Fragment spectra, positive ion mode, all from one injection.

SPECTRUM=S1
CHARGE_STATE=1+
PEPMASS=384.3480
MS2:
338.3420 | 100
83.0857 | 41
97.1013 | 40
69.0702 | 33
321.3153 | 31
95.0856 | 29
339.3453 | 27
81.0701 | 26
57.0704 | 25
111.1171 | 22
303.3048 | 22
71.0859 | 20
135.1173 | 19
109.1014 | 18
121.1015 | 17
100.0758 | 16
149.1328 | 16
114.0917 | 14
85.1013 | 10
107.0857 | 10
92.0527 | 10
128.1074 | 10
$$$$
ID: Ion C23H46NO3+, likely [M+H]+ of C23H45NO3; structure open. Eluted at 348 s.
Assigned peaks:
m/z 338.3420 C22H44NO+ (CH2O2 lost)
m/z 321.3153 C22H41O+ (CH5NO2 lost)
m/z 303.3048 C22H39+ (CH7NO3 lost)
m/z 149.1328 C11H17+
m/z 135.1173 C10H15+
m/z 128.1074 C7H14NO+
m/z 121.1015 C9H13+
m/z 114.0917 C6H12NO+
m/z 111.1171 C8H15+
m/z 109.1014 C8H13+
m/z 107.0857 C8H11+
m/z 100.0758 C5H10NO+
m/z 97.1013 C7H13+
m/z 95.0856 C7H11+
m/z 85.1013 C6H13+
m/z 83.0857 C6H11+
m/z 81.0701 C6H9+
m/z 71.0859 C5H11+
m/z 69.0702 C5H9+
m/z 57.0704 C4H9+

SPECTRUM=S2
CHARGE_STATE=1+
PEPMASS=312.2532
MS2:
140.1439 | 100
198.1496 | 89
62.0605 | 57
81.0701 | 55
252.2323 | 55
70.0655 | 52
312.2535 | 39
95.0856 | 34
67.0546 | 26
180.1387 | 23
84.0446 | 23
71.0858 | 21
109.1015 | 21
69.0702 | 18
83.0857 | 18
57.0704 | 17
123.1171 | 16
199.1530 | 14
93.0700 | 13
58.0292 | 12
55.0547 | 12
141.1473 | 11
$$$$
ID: Best ion formula, uncertain: C18H34NO3+. Eluted at 338 s.
Assigned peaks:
m/z 312.2535 precursor
m/z 252.2323 C16H30NO+ (C2H4O2 lost)
m/z 198.1496 C11H20NO2+ (C7H14O lost)
m/z 180.1387 C11H18NO+ (C7H16O2 lost)
m/z 140.1439 C9H18N+ (C9H16O3 lost)
m/z 123.1171 C9H15+ (C9H19NO3 lost)
m/z 109.1015 C8H13+
m/z 95.0856 C7H11+
m/z 93.0700 C7H9+
m/z 84.0446 C4H6NO+
m/z 83.0857 C6H11+
m/z 81.0701 C6H9+
m/z 71.0858 C5H11+
m/z 70.0655 C4H8N+
m/z 69.0702 C5H9+
m/z 67.0546 C5H7+
m/z 62.0605 C2H8NO+
m/z 58.0292 C2H4NO+
m/z 57.0704 C4H9+
m/z 55.0547 C4H7+

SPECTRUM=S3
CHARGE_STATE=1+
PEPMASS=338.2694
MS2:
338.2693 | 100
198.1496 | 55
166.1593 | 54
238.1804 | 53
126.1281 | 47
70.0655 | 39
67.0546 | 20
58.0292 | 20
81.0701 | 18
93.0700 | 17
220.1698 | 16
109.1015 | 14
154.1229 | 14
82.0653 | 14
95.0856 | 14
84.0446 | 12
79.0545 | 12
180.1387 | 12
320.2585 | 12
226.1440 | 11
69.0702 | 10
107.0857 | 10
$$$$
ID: Composition C20H36NO3+; not identified further. Eluted at 340 s.
Assigned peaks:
m/z 338.2693 precursor
m/z 320.2585 C20H34NO2+ (H2O lost)
m/z 238.1804 C14H24NO2+ (C6H12O lost)
m/z 226.1440 C12H20NO3+ (C8H16 lost)
m/z 220.1698 C14H22NO+ (C6H14O2 lost)
m/z 198.1496 C11H20NO2+ (C9H16O lost)
m/z 180.1387 C11H18NO+ (C9H18O2 lost)
m/z 166.1593 C11H20N+ (C9H16O3 lost)
m/z 154.1229 C9H16NO+ (C11H20O2 lost)
m/z 126.1281 C8H16N+
m/z 109.1015 C8H13+
m/z 107.0857 C8H11+
m/z 95.0856 C7H11+
m/z 93.0700 C7H9+
m/z 84.0446 C4H6NO+
m/z 82.0653 C5H8N+
m/z 81.0701 C6H9+
m/z 79.0545 C6H7+
m/z 70.0655 C4H8N+
m/z 69.0702 C5H9+
m/z 67.0546 C5H7+
m/z 58.0292 C2H4NO+

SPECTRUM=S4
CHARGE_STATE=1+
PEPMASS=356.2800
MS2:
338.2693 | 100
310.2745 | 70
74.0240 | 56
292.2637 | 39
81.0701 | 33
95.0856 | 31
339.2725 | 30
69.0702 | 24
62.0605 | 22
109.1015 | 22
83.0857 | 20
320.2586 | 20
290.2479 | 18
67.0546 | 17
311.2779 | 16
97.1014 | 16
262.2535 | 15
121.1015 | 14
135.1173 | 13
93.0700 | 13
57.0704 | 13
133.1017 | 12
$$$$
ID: Ion C20H38NO4+, likely [M+H]+ of C20H37NO4; structure open. Eluted at 347 s.
Assigned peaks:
m/z 338.2693 C20H36NO3+ (H2O lost)
m/z 320.2586 C20H34NO2+ (2 H2O lost)
m/z 310.2745 C19H36NO2+ (CH2O2 lost)
m/z 292.2637 C19H34NO+ (CH2O2 + H2O lost)
m/z 290.2479 C19H32NO+ (CH6O3 lost)
m/z 262.2535 C18H32N+ (C2H6O4 lost)
m/z 135.1173 C10H15+
m/z 133.1017 C10H13+
m/z 121.1015 C9H13+
m/z 109.1015 C8H13+
m/z 97.1014 C7H13+
m/z 95.0856 C7H11+
m/z 93.0700 C7H9+
m/z 83.0857 C6H11+
m/z 81.0701 C6H9+
m/z 74.0240 C2H4NO2+
m/z 69.0702 C5H9+
m/z 67.0546 C5H7+
m/z 62.0605 C2H8NO+
m/z 57.0704 C4H9+

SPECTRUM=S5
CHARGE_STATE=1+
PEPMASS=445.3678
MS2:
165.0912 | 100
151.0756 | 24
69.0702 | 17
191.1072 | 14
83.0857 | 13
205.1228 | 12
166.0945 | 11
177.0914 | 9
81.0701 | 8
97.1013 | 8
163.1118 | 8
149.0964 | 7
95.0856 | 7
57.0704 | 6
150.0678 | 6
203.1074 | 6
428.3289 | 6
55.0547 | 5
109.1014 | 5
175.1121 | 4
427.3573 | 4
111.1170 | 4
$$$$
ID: Composition C29H49O3+; not identified further. Likely class: Prenol lipids. Eluted at 344 s.
Assigned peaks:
m/z 427.3573 C29H47O2+ (H2O lost)
m/z 205.1228 C13H17O2+
m/z 203.1074 C13H15O2+
m/z 191.1072 C12H15O2+
m/z 177.0914 C11H13O2+
m/z 175.1121 C12H15O+
m/z 165.0912 C10H13O2+
m/z 163.1118 C11H15O+
m/z 151.0756 C9H11O2+
m/z 149.0964 C10H13O+
m/z 111.1170 C8H15+
m/z 109.1014 C8H13+
m/z 97.1013 C7H13+
m/z 95.0856 C7H11+
m/z 83.0857 C6H11+
m/z 81.0701 C6H9+
m/z 69.0702 C5H9+
m/z 57.0704 C4H9+
m/z 55.0547 C4H7+

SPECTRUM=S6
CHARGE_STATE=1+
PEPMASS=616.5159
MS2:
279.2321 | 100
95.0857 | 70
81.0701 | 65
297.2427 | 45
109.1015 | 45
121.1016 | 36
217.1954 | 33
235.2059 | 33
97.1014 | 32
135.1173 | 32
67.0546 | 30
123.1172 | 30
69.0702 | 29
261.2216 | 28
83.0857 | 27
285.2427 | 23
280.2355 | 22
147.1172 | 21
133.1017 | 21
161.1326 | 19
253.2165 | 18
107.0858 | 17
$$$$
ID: Composition C35H70NO7+; not identified further. Likely class: Fatty Acyls. Eluted at 341 s.
Assigned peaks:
m/z 297.2427 C18H33O3+
m/z 285.2427 C17H33O3+
m/z 279.2321 C18H31O2+
m/z 261.2216 C18H29O+
m/z 253.2165 C16H29O2+
m/z 235.2059 C16H27O+
m/z 217.1954 C16H25+
m/z 161.1326 C12H17+
m/z 147.1172 C11H15+
m/z 135.1173 C10H15+
m/z 133.1017 C10H13+
m/z 123.1172 C9H15+
m/z 121.1016 C9H13+
m/z 109.1015 C8H13+
m/z 107.0858 C8H11+
m/z 97.1014 C7H13+
m/z 95.0857 C7H11+
m/z 83.0857 C6H11+
m/z 81.0701 C6H9+
m/z 69.0702 C5H9+
m/z 67.0546 C5H7+

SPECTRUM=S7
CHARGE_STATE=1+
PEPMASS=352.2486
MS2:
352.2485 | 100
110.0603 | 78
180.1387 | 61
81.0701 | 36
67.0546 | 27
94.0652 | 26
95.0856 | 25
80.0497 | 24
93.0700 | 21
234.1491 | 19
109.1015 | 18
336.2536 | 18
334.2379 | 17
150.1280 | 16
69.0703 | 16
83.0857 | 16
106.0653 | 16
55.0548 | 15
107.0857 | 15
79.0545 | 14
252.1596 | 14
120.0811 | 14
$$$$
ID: Composition C20H34NO4+; not identified further. Eluted at 340 s.
Assigned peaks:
m/z 352.2485 precursor
m/z 334.2379 C20H32NO3+ (H2O lost)
m/z 252.1596 C14H22NO3+ (C6H12O lost)
m/z 234.1491 C14H20NO2+ (C6H14O2 lost)
m/z 180.1387 C11H18NO+ (C9H16O3 lost)
m/z 150.1280 C10H16N+
m/z 120.0811 C8H10N+
m/z 110.0603 C6H8NO+
m/z 109.1015 C8H13+
m/z 107.0857 C8H11+
m/z 106.0653 C7H8N+
m/z 95.0856 C7H11+
m/z 94.0652 C6H8N+
m/z 93.0700 C7H9+
m/z 83.0857 C6H11+
m/z 81.0701 C6H9+
m/z 80.0497 C5H6N+
m/z 79.0545 C6H7+
m/z 69.0703 C5H9+
m/z 67.0546 C5H7+
m/z 55.0548 C4H7+

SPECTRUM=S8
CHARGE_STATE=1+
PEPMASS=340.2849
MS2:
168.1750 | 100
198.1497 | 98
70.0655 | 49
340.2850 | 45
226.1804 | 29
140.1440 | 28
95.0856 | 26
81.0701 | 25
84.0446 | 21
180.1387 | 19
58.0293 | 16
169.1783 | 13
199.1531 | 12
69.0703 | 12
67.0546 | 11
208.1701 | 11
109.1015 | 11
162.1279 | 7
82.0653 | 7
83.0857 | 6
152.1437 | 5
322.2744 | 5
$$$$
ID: Composition C20H38NO3+; not identified further. Eluted at 347 s.
Assigned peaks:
m/z 340.2850 precursor
m/z 322.2744 C20H36NO2+ (H2O lost)
m/z 226.1804 C13H24NO2+ (C7H14O lost)
m/z 208.1701 C13H22NO+ (C7H16O2 lost)
m/z 198.1497 C11H20NO2+ (C9H18O lost)
m/z 180.1387 C11H18NO+ (C9H20O2 lost)
m/z 168.1750 C11H22N+ (C9H16O3 lost)
m/z 162.1279 C11H16N+ (C9H22O3 lost)
m/z 152.1437 C10H18N+ (C10H20O3 lost)
m/z 140.1440 C9H18N+
m/z 109.1015 C8H13+
m/z 95.0856 C7H11+
m/z 84.0446 C4H6NO+
m/z 83.0857 C6H11+
m/z 82.0653 C5H8N+
m/z 81.0701 C6H9+
m/z 70.0655 C4H8N+
m/z 69.0703 C5H9+
m/z 67.0546 C5H7+
m/z 58.0293 C2H4NO+

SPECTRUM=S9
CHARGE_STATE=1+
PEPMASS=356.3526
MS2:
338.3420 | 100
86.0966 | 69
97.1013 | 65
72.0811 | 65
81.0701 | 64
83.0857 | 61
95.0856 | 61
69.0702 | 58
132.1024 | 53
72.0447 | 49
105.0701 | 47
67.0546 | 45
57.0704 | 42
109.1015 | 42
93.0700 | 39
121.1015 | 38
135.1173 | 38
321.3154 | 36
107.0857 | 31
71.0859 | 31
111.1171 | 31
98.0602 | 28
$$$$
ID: Ion C22H46NO2+, likely [M+H]+ of C22H45NO2; structure open. Eluted at 338 s.
Assigned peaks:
m/z 338.3420 C22H44NO+ (H2O lost)
m/z 321.3154 C22H41O+ (H2O + NH3 lost)
m/z 135.1173 C10H15+
m/z 132.1024 C6H14NO2+
m/z 121.1015 C9H13+
m/z 111.1171 C8H15+
m/z 109.1015 C8H13+
m/z 107.0857 C8H11+
m/z 105.0701 C8H9+
m/z 98.0602 C5H8NO+
m/z 97.1013 C7H13+
m/z 95.0856 C7H11+
m/z 93.0700 C7H9+
m/z 86.0966 C5H12N+
m/z 83.0857 C6H11+
m/z 81.0701 C6H9+
m/z 72.0811 C4H10N+
m/z 72.0447 C3H6NO+
m/z 71.0859 C5H11+
m/z 69.0702 C5H9+
m/z 67.0546 C5H7+
m/z 57.0704 C4H9+

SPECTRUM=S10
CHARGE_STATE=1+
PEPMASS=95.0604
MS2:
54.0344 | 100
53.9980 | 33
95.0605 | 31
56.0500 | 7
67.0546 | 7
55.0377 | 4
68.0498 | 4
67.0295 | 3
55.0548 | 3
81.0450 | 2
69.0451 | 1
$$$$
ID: Composition C5H7N2+; not identified further. Eluted at 350 s.
Assigned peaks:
m/z 95.0605 precursor
m/z 56.0500 C3H6N+ (C2HN lost)
m/z 54.0344 C3H4N+ (C2H3N lost)

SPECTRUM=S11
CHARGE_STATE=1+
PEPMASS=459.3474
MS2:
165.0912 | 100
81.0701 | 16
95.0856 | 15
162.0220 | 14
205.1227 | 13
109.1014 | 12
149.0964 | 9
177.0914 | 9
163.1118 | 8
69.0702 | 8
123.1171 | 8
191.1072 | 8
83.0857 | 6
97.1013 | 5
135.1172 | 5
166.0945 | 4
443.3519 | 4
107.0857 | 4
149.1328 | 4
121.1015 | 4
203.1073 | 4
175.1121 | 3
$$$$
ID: Composition C29H47O4+; not identified further. Likely class: Prenol lipids. Eluted at 339 s.
Assigned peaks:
m/z 205.1227 C13H17O2+
m/z 191.1072 C12H15O2+
m/z 177.0914 C11H13O2+
m/z 165.0912 C10H13O2+
m/z 163.1118 C11H15O+
m/z 149.0964 C10H13O+
m/z 135.1172 C10H15+
m/z 123.1171 C9H15+
m/z 109.1014 C8H13+
m/z 107.0857 C8H11+
m/z 97.1013 C7H13+
m/z 95.0856 C7H11+
m/z 83.0857 C6H11+
m/z 81.0701 C6H9+
m/z 69.0702 C5H9+

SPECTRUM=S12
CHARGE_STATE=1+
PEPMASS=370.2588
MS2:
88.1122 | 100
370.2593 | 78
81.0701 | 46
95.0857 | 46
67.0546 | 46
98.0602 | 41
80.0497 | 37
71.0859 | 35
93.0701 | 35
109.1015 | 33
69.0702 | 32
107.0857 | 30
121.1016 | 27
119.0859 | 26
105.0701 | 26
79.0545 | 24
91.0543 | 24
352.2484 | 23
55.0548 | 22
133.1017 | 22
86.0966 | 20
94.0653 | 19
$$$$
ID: Composition C20H36NO5+; not identified further. Eluted at 340 s.
Assigned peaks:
m/z 370.2593 precursor
m/z 352.2484 C20H34NO4+ (H2O lost)
m/z 133.1017 C10H13+
m/z 121.1016 C9H13+
m/z 119.0859 C9H11+
m/z 109.1015 C8H13+
m/z 107.0857 C8H11+
m/z 105.0701 C8H9+
m/z 98.0602 C5H8NO+
m/z 95.0857 C7H11+
m/z 94.0653 C6H8N+
m/z 93.0701 C7H9+
m/z 91.0543 C7H7+
m/z 88.1122 C5H14N+
m/z 86.0966 C5H12N+
m/z 81.0701 C6H9+
m/z 80.0497 C5H6N+
m/z 79.0545 C6H7+
m/z 71.0859 C5H11+
m/z 69.0702 C5H9+
m/z 67.0546 C5H7+
m/z 55.0548 C4H7+

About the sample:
Sample origin: Mus musculus
Instrument: Q-Exactive
Preparation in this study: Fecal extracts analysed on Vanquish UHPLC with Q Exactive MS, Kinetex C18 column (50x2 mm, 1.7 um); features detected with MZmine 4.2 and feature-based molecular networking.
Material: feces
Genotype: Apoe knockout
Project: ApoEKO IHC mousegut
